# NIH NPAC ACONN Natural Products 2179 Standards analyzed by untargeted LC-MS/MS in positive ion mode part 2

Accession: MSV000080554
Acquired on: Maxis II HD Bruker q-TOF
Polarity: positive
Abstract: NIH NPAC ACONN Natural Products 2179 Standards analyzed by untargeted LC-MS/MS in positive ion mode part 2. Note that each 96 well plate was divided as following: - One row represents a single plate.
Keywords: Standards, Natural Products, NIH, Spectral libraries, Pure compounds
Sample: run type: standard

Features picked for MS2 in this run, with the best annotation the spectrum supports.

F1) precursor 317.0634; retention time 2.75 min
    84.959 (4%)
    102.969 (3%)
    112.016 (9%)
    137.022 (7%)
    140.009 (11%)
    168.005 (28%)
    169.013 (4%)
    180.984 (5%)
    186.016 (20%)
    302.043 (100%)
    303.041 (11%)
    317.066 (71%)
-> The ion is C16H13O7+. Class: Flavonoids.

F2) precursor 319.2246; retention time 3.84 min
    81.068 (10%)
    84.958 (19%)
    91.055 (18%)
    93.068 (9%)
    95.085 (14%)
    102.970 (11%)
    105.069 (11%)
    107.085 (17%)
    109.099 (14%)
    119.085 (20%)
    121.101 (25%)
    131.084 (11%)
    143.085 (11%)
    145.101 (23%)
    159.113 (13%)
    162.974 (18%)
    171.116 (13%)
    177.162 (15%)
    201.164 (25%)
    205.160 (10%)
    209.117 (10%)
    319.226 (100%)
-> The ion is C20H31O3+.

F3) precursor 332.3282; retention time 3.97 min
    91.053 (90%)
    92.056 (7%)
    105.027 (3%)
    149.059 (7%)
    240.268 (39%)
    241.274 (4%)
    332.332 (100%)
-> The ion is C23H42N+. Class: Benzene and substituted derivatives.

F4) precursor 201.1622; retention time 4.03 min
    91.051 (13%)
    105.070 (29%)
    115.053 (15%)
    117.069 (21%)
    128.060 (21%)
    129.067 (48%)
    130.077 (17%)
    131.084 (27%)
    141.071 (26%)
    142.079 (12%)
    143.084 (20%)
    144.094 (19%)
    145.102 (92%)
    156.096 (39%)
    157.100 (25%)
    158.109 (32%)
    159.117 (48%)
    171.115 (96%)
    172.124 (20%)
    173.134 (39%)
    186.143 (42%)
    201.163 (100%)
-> The ion is C15H21+.

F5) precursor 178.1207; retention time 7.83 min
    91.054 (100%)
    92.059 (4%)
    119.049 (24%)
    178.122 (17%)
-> The ion is C11H16NO+.
Structure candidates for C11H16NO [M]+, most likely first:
(2-formylphenyl)methyl-trimethylazanium, C[N+](C)(C)Cc1ccccc1C=O 0.21
(4-formylphenyl)methyl-trimethylazanium, C[N+](C)(C)Cc1ccc(C=O)cc1 0.21
trimethyl-(2-oxo-1-phenylethyl)azanium, C[N+](C)(C)C(C=O)c1ccccc1 0.05
trimethyl(phenacyl)azanium, C[N+](C)(C)CC(=O)c1ccccc1 0.05
not listed 0.48
